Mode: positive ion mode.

spec = Spectrum(spectrumId="F1", precursor=135.0799, chargeState="1+", mzs=np.array([91.0540, 105.0697, 107.0853, 109.0645, 135.0803]), intensities=np.array([112, 122, 999, 43, 123]), ann=["C7H7+", "C8H9+", "C8H11+", "C7H9O+", "C9H11O+ precursor"])
-> Ion formula C9H11O+; adduct and structure open. Class: Benzene and substituted derivatives. Confidence 1.00. Eluted at 4.6 min.

spec = Spectrum(spectrumId="F2", precursor=446.2525, chargeState="1+", mzs=np.array([107.0853, 119.0853, 133.0645, 135.0802, 281.1378]), intensities=np.array([85, 999, 248, 298, 56]), ann=["C8H11+", "C9H11+", "C9H9O+", "C9H11O+", "C15H21O5+"])
-> Likely formula C25H32O6 ([M+NH4]+, ion C25H36NO6+). Confidence 0.90. Eluted at 4.6 min.
Structure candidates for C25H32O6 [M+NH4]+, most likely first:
  0.13 Cc1ccc(C2OC(C(O)CO)C3OC(c4ccc(C)c(C)c4)OC(C)C3O2)cc1C
  0.09 Cc1ccc(C2OC3COC(c4ccc(C(C)C)cc4)OC3C(C(O)CO)O2)cc1C
  0.05 Cc1ccc(C2OCC3OC(c4ccc(C(C)C)cc4)OC(C(O)CO)C3O2)cc1C
  0.73 other

spec = Spectrum(spectrumId="F3", precursor=133.0642, chargeState="1+", mzs=np.array([79.0543, 87.0996, 88.0215, 89.0020, 98.0072, 103.0543, 105.0698, 117.9594, 123.0802, 133.0648]), intensities=np.array([170, 92, 90, 89, 25, 67, 495, 48, 202, 999]), ann=["C6H7+", "", "", "", "", "C8H7+", "C8H9+", "", "", "C9H9O+ precursor"])
-> Ion formula C9H9O+; adduct and structure open. Class: Benzene and substituted derivatives. Confidence 1.00. Eluted at 4.6 min.

spec = Spectrum(spectrumId="F4", precursor=281.1371, chargeState="1+", mzs=np.array([83.0491, 85.0284, 107.0854, 113.0596, 133.0645, 135.0801]), intensities=np.array([41, 42, 215, 43, 999, 332]), ann=["C5H7O+", "C4H5O2+", "C8H11+", "C6H9O2+", "C9H9O+", "C9H11O+"])
-> Ion formula C15H21O5+; adduct and structure open. Confidence 0.99. Eluted at 4.7 min.

spec = Spectrum(spectrumId="F5", precursor=446.2523, chargeState="1+", mzs=np.array([107.0854, 113.0594, 119.0853, 133.0645, 133.1009, 135.0802, 151.0753, 281.1373]), intensities=np.array([103, 48, 999, 518, 103, 344, 46, 100]), ann=["C8H11+", "C6H9O2+", "C9H11+", "C9H9O+", "C10H13+", "C9H11O+", "C9H11O2+", "C15H21O5+"])
-> Likely formula C25H32O6 ([M+NH4]+, ion C25H36NO6+). Confidence 0.96. Eluted at 4.7 min.
Structure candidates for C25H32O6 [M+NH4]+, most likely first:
  0.19 Cc1ccc(C2OC3COC(c4ccc(C(C)C)cc4)OC3C(C(O)CO)O2)cc1C
  0.10 Cc1ccc(C2OCC3OC(c4ccc(C(C)C)cc4)OC(C(O)CO)C3O2)cc1C
  0.05 Cc1ccc(C2OC(C(O)CO)C3OC(c4ccc(C)c(C)c4)OC(C)C3O2)cc1C
  0.66 other

spec = Spectrum(spectrumId="F6", precursor=133.0641, chargeState="1+", mzs=np.array([79.0542, 103.0539, 105.0697, 123.0801, 133.0646]), intensities=np.array([183, 65, 501, 227, 999]), ann=["C6H7+", "C8H7+", "C8H9+", "", "C9H9O+ precursor"])
-> Ion formula C9H9O+; adduct and structure open. Class: Benzene and substituted derivatives. Confidence 1.00. Eluted at 4.9 min.

spec = Spectrum(spectrumId="F7", precursor=432.2368, chargeState="1+", mzs=np.array([119.0854, 131.0701, 133.0646, 135.0801, 281.1376]), intensities=np.array([179, 40, 999, 55, 160]), ann=["C9H11+", "C6H11O3+", "C9H9O+", "C9H11O+", "C15H21O5+"])
-> Likely formula C24H30O6 ([M+NH4]+, ion C24H34NO6+). Class: Benzene and substituted derivatives. Confidence 0.98. Eluted at 5.0 min.
Structure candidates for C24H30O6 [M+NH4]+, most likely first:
  0.22 Dimethyldibenzylidene sorbitol, Cc1ccc(C2OC3COC(c4ccc(C)c(C)c4)OC3C(C(O)CO)O2)cc1C
  0.07 Cc1ccc(C2OCC(C(O)C(O)C3COC(c4ccc(C)c(C)c4)O3)O2)cc1C
  0.06 CCc1ccc(C2OC3COC(c4ccc(CC)cc4)OC3C(C(O)CO)O2)cc1
  0.05 Cc1cc(C)cc(C2OC3COC(c4cc(C)cc(C)c4)OC3C(C(O)CO)O2)c1
  0.60 other

spec = Spectrum(spectrumId="F8", precursor=446.2526, chargeState="1+", mzs=np.array([102.0910, 111.0438, 113.0594, 119.0853, 133.0645, 135.0801, 223.1325, 281.1370]), intensities=np.array([54, 46, 213, 999, 329, 134, 45, 68]), ann=["", "C6H7O2+", "C6H9O2+", "C9H11+", "C9H9O+", "C9H11O+", "C13H19O3+", "C15H21O5+"])
-> Ion formula C25H36NO6+; adduct and structure open. Confidence 0.99. Eluted at 5.0 min.

spec = Spectrum(spectrumId="F9", precursor=133.0642, chargeState="1+", mzs=np.array([79.0543, 103.0540, 105.0697, 123.0802, 133.0646]), intensities=np.array([183, 70, 519, 224, 999]), ann=["C6H7+", "C8H7+", "C8H9+", "", "C9H9O+ precursor"])
-> Ion formula C9H9O+; adduct and structure open. Class: Benzene and substituted derivatives. Confidence 1.00. Eluted at 5.1 min.

spec = Spectrum(spectrumId="F10", precursor=133.0643, chargeState="1+", mzs=np.array([79.0543, 87.0999, 88.0216, 89.0018, 98.0073, 103.0540, 105.0697, 123.0803, 133.0647]), intensities=np.array([178, 23, 32, 52, 22, 57, 485, 230, 999]), ann=["C6H7+", "", "", "", "", "C8H7+", "C8H9+", "", "C9H9O+ precursor"])
-> Ion formula C9H9O+; adduct and structure open. Class: Benzene and substituted derivatives. Confidence 1.00. Eluted at 5.2 min.

spec = Spectrum(spectrumId="F11", precursor=263.1268, chargeState="1+", mzs=np.array([81.0335, 83.0491, 85.0283, 107.0854, 111.0438, 113.0596, 119.0852, 129.0543, 133.0645, 135.0801, 145.1009, 157.1008, 177.0906, 181.1008, 199.1111, 263.1267]), intensities=np.array([52, 468, 301, 64, 999, 80, 155, 84, 136, 190, 42, 44, 58, 64, 42, 67]), ann=["C5H5O+", "C5H7O+", "C4H5O2+", "C8H11+", "C6H7O2+", "C6H9O2+", "C9H11+", "C6H9O3+", "C9H9O+", "C9H11O+", "C11H13+", "C12H13+", "C11H13O2+", "C14H13+", "C14H15O+", "C15H19O4+ precursor"])
-> Ion formula C15H19O4+; adduct and structure open. Confidence 0.99. Eluted at 5.3 min.

spec = Spectrum(spectrumId="F12", precursor=414.2264, chargeState="1+", mzs=np.array([83.0490, 89.0595, 95.0490, 107.0852, 111.0437, 113.0595, 119.0853, 121.0646, 129.0544, 133.0645, 135.0801, 171.1164, 173.0959, 187.1116, 199.1116, 217.1220, 263.1272, 271.1535]), intensities=np.array([256, 64, 999, 50, 64, 205, 856, 66, 65, 678, 189, 60, 390, 84, 63, 205, 664, 62]), ann=["C5H7O+", "", "C6H7O+", "C8H11+", "C6H7O2+", "C6H9O2+", "C9H11+", "C8H9O+", "C6H9O3+", "C9H9O+", "C9H11O+", "C13H15+", "C12H13O+", "C13H15O+", "C14H15O+", "C14H17O2+", "C15H19O4+", "C14H23O5+"])
-> Ion formula C24H32NO5+; adduct and structure open. Confidence 0.97. Eluted at 5.5 min.

spec = Spectrum(spectrumId="F13", precursor=428.2417, chargeState="1+", mzs=np.array([85.1013, 89.0595, 121.0644, 133.0644, 133.0856, 151.0752, 165.0905, 249.1110, 271.1533, 343.2225, 388.2240]), intensities=np.array([202, 228, 403, 999, 83, 199, 321, 577, 750, 194, 53]), ann=["C6H13+", "", "C8H9O+", "C9H9O+", "", "C9H11O2+", "C10H13O2+", "C14H17O4+", "C14H23O5+", "", ""])
-> Best ion formula, uncertain: C25H34NO5+. Confidence 0.51. Eluted at 5.8 min.

spec = Spectrum(spectrumId="F14", precursor=299.2567, chargeState="1+", mzs=np.array([79.0542, 81.0699, 83.0855, 95.0853, 97.1010, 107.0852, 109.1009, 111.1166, 119.0853, 121.1010, 123.1166, 133.1008, 141.1270, 147.1164, 161.1321, 163.1478, 175.1481, 245.2256, 253.2516, 263.2361, 281.2463, 299.2585]), intensities=np.array([160, 989, 646, 591, 799, 346, 527, 462, 180, 239, 561, 310, 999, 230, 211, 144, 157, 460, 263, 413, 193, 372]), ann=["C6H7+", "C6H9+", "C6H11+", "C7H11+", "C7H13+", "C8H11+", "C8H13+", "C8H15+", "C9H11+", "C9H13+", "C9H15+", "C10H13+", "C9H17O+", "C11H15+", "C12H17+", "C12H19+", "", "C18H29+", "C17H33O+", "C18H31O+", "C18H33O2+", "C18H35O3+ precursor"])
-> Ion formula C18H35O3+; adduct and structure open. Confidence 1.00. Eluted at 5.8 min.

spec = Spectrum(spectrumId="F15", precursor=438.3776, chargeState="1+", mzs=np.array([85.1011, 89.0596, 133.0856, 140.0676, 151.0963, 177.1117, 239.1485, 421.3516]), intensities=np.array([280, 999, 776, 84, 75, 155, 410, 409]), ann=["C6H13+", "", "", "", "C6H15O4+", "", "C10H23O6+", "C23H49O6+"])
-> Likely formula C23H48O6 ([M+NH4]+, ion C23H52NO6+). Class: Organooxygen compounds. Confidence 0.99. Eluted at 5.8 min.
Structure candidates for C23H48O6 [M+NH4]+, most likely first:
  0.30 2-[2-[2-[2-(2-tridecoxyethoxy)ethoxy]ethoxy]ethoxy]ethanol, CCCCCCCCCCCCCOCCOCCOCCOCCOCCO
  0.70 other

spec = Spectrum(spectrumId="F16", precursor=482.4037, chargeState="1+", mzs=np.array([85.1011, 89.0595, 99.1164, 133.0856, 177.1117, 283.1742, 447.3445, 465.3775]), intensities=np.array([296, 999, 48, 659, 233, 284, 47, 269]), ann=["C6H13+", "", "C7H15+", "", "", "C12H27O7+", "", "C25H53O7+"])
-> Likely formula C25H52O7 ([M+NH4]+, ion C25H56NO7+). Class: Organooxygen compounds. Confidence 0.99. Eluted at 5.8 min.
Structure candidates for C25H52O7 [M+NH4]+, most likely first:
  0.30 CCCCCCCCCCCCCOCCOCCOCCOCCOCCOCCO
  0.09 CC(C)CCCCCCCCCCOCCOCCOCCOCCOCCOCCO
  0.61 other

spec = Spectrum(spectrumId="F17", precursor=570.4557, chargeState="1+", mzs=np.array([85.1011, 87.0440, 89.0596, 117.0906, 133.0857, 177.1117, 371.2271, 553.4296]), intensities=np.array([238, 68, 999, 65, 684, 198, 77, 115]), ann=["C6H13+", "C4H7O2+", "C4H9O2+", "C6H13O2+", "C6H13O3+", "C8H17O4+", "C16H35O9+", "C29H61O9+"])
-> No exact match. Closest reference: Polidocanol, CCCCCCCCCCCCOCCOCCOCCOCCOCCOCCOCCOCCOCCO ([M+NH4]+ 600.4681), shifted by -30.0106 (-CH2O). Ion C29H64NO9+, neutral C29H60O9. The formula is firmer than the structure. Eluted at 5.9 min.

spec = Spectrum(spectrumId="F18", precursor=526.4297, chargeState="1+", mzs=np.array([85.1011, 87.0440, 89.0596, 97.1011, 117.0906, 133.0856, 177.1119, 271.2625, 315.2881, 327.2005, 509.4034]), intensities=np.array([250, 43, 999, 45, 41, 713, 165, 41, 51, 170, 155]), ann=["C6H13+", "C4H7O2+", "", "C7H13+", "C6H13O2+", "", "", "C17H35O2+", "", "C14H31O8+", "C27H57O8+"])
-> Likely formula C27H56O8 ([M+NH4]+, ion C27H60NO8+). Class: Organooxygen compounds. Confidence 0.97. Eluted at 5.9 min.
Structure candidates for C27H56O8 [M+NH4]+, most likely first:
  0.19 CCCCCCCCCCCCCOCCOCCOCCOCCOCCOCCOCCO
  0.10 CCCCCCCCCCCC(C)OCCOCCOCCOCCOCCOCCOCCO (in silico)
  0.71 other

spec = Spectrum(spectrumId="F19", precursor=438.3776, chargeState="1+", mzs=np.array([85.1011, 89.0596, 99.1166, 133.0856, 151.0961, 177.1117, 195.1225, 239.1483, 421.3513]), intensities=np.array([258, 999, 43, 679, 61, 137, 48, 397, 346]), ann=["C6H13+", "", "C7H15+", "", "C6H15O4+", "", "C8H19O5+", "C10H23O6+", "C23H49O6+"])
-> Likely formula C23H48O6 ([M+NH4]+, ion C23H52NO6+). Class: Organooxygen compounds. Confidence 0.99. Eluted at 5.9 min.
Structure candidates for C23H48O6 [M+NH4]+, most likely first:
  0.30 2-[2-[2-[2-(2-tridecoxyethoxy)ethoxy]ethoxy]ethoxy]ethanol, CCCCCCCCCCCCCOCCOCCOCCOCCOCCO
  0.70 other

spec = Spectrum(spectrumId="F20", precursor=570.4568, chargeState="1+", mzs=np.array([89.0596, 133.0856, 177.1118, 181.0966, 237.1598, 283.1743, 329.1494, 371.2268, 385.2113, 441.2730]), intensities=np.array([999, 741, 237, 100, 79, 47, 61, 320, 57, 74]), ann=["C4H9O2+", "C6H13O3+", "C8H17O4+", "", "", "C12H27O7+", "", "C16H35O9+", "", ""])
-> Likely formula C29H60O9 ([M+NH4]+, ion C29H64NO9+). Class: Organooxygen compounds. Confidence 0.94. Eluted at 6.0 min.
Structure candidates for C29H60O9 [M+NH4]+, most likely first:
  0.26 CCCCCCCCCCCC(C)OCCOCCOCCOCCOCCOCCOCCOCCO
  0.14 CCCCCCCCCCCCCOCCOCCOCCOCCOCCOCCOCCOCCO
  0.04 CCCCCCCCCCC(CC)OCCOCCOCCOCCOCCOCCOCCOCCO (in silico)
  0.03 CCCCCCC(CCCCCC)OCCOCCOCCOCCOCCOCCOCCOCCO (in silico)
  0.53 other

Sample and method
Species: Homo sapiens
Acquired on: Q Exactive
Clinical group: no disease reported
Material: tooth powder
Extract: methanol-water (1:1)
Method: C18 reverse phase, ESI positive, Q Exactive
Project: phase2 1000 teeth
